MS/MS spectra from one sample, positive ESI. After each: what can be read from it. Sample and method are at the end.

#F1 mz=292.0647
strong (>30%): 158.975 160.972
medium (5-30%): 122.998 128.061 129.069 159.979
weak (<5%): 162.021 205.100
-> The ion is C16H16Cl2N+. Class: Tetralins. Estimated probability 1.00. Retention 5.1 min.
Peak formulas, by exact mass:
122.998 C7H4Cl+
129.069 C10H9+
158.975 C7H5Cl2+

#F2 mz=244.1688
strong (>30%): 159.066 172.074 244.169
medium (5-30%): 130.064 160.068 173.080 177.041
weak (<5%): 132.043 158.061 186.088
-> [M+H]+ of C16H21NO: HHQ, CCCCCCCc1cc(=O)c2ccccc2[nH]1. Class: Quinolines and derivatives. Estimated probability 0.98. Retention 5.4 min.
Candidates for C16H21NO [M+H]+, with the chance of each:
0.98 HHQ, CCCCCCCc1cc(=O)c2ccccc2[nH]1
0.02 not listed
Peak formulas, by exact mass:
130.064 C9H8N+
159.066 C10H9NO+•
172.074 C11H10NO+ (piece *CCc1cc(=O)c2ccccc2[nH]1)
244.169 C16H22NO+ precursor

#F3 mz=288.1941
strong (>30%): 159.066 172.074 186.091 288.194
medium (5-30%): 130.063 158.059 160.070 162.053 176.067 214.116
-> The ion is C18H26NO2+. Class: Quinolines and derivatives. Estimated probability 1.00. Retention 6.2 min.
Peak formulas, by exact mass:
130.063 C9H8N+
158.059 C10H8NO+
159.066 C10H9NO+•
162.053 C9H8NO2+
172.074 C11H10NO+
186.091 C12H12NO+
288.194 C18H26NO2+ precursor

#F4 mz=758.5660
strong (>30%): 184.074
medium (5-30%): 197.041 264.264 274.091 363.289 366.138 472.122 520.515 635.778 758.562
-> Likely formula C42H80NO8P ([M+H]+, ion C42H81NO8P+). Class: Glycerophospholipids. Estimated probability 1.00. Retention 6.5 min.
Peak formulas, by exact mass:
363.289 C26H37N+•
758.562 C42H81NO8P+ precursor

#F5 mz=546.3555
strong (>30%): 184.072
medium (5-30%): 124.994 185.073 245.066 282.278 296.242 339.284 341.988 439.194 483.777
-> The ion is C28H53NO7P+. Class: Glycerophospholipids. Estimated probability 0.96. Retention 6.7 min.
Peak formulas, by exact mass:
282.278 C18H36NO+

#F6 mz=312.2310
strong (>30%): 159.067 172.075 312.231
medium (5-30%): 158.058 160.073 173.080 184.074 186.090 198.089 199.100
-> Likely formula C21H29NO ([M+H]+, ion C21H30NO+). Class: Quinolines and derivatives. Estimated probability 0.94. Retention 6.9 min.
Candidates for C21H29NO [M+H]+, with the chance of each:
0.08 2-(3'-(2'-hexylcyclopropyl)propyl)-4-hydroxyquinoline, CCCCCCC1CC1CCCc1cc(=O)c2ccccc2[nH]1
0.07 CCCCCCCCCC=CCc1cc(=O)c2ccccc2[nH]1 (in silico)
0.85 not listed
Peak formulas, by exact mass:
158.058 C10H8NO+
159.067 C10H9NO+•
172.075 C11H10NO+
186.090 C12H12NO+
198.089 C13H12NO+
312.231 C21H30NO+ precursor

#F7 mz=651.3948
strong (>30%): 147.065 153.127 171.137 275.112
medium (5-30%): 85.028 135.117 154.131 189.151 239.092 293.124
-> Likely formula C32H58O13 ([M+H]+, ion C32H59O13+). Class: Fatty Acyls. Estimated probability 0.95. Retention 6.9 min.
Candidates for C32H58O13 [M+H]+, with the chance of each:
0.49 Rha-Rha-C10-C10, CCCCCCCC(CC(=O)O)OC(=O)CC(CCCCCCC)OC1OC(C)C(O)C(O)C1OC1OC(C)C(O)C(O)C1O
0.08 CCCCCCCC(CC(=O)O)OC(=O)CC(CCCCCCC)OC1OC(C)C(O)C(OC2OC(C)C(O)C(O)C2O)C1O
0.43 not listed
Peak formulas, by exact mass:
85.028 C4H5O2+
147.065 C6H11O4+
153.127 C10H17O+
171.137 C10H19O2+
275.112 C12H19O7+

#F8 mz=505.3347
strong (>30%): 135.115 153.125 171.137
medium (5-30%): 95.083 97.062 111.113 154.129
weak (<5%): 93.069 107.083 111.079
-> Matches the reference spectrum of Rha-C10-C10. Formula C26H48O9, ion [M+H]+, structure CCCCCCCC(CC(=O)O)OC(=O)CC(CCCCCCC)OC1OC(C)C(O)C(O)C1O. A positional isomer or stereoisomer could give the same spectrum. (Lipids and lipid-like molecules > Fatty Acyls). Retention 7.4 min.
Peak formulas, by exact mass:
93.069 C7H9+
111.079 C7H11O+
135.115 C10H15+
171.137 C10H19O2+

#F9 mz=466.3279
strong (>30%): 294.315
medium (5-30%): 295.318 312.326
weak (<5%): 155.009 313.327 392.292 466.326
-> [M+H]+ of LPE O-18:1, C23H48NO6P; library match, given at the level the spectrum supports. Compound class: ether lysophosphatidylethanolamine. Retention 7.6 min.
Peak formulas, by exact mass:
155.009 C3H8O5P+
294.315 C20H40N+
466.326 C23H49NO6P+ precursor

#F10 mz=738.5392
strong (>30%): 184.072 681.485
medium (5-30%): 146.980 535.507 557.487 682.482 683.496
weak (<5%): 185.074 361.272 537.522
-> Likely formula C42H76NO7P ([M+H]+, ion C42H77NO7P+). Class: Glycerophospholipids. Estimated probability 0.92. Retention 8.9 min.
Peak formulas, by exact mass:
361.272 C23H37O3+
537.522 C35H69O3+
557.487 C37H65O3+
683.496 C39H72O7P+ (loss of C3H5N)

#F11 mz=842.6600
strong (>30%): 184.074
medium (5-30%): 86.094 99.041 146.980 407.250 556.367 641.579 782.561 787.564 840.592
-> Likely formula C48H92NO8P ([M+H]+, ion C48H93NO8P+). Class: Glycerophospholipids. Estimated probability 1.00. Retention 11.2 min.
Peak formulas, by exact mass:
641.579 C43H77O3+

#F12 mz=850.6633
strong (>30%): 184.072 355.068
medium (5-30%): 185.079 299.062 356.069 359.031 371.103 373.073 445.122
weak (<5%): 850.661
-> Likely formula C50H92NO7P ([M+H]+, ion C50H93NO7P+). Class: Glycerophospholipids. Estimated probability 0.91. Retention 11.4 min.
Peak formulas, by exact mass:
185.079 C9H13O4+
850.661 C50H93NO7P+ precursor

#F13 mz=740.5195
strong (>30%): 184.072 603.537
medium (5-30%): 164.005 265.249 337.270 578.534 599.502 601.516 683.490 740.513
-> The ion is C41H75NO8P+. Class: Glycerophospholipids. Estimated probability 0.94. Retention 11.7 min.
Peak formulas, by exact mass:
337.270 C21H37O3+
599.502 C39H67O4+
601.516 C39H69O4+
740.513 C41H75NO8P+ precursor

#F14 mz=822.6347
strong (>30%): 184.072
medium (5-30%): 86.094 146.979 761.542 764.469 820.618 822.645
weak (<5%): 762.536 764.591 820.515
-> Lipid PC O-40:5 (C48H88NO7P, [M+H]+); chains and positions are not fixed. Estimated probability 0.91. Retention 12.2 min.

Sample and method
Organism or sample type: Homo sapiens
Mass spectrometer: maXis
Study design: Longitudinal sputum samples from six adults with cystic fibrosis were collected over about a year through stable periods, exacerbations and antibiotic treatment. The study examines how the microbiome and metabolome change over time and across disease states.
Extract: ethyl acetate and methanol
Material: sputum
Method: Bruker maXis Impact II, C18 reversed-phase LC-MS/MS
Clinical group: cystic fibrosis
Title: Longitudinal CF Sputum Samples
Tags: Cystic Fibrosis
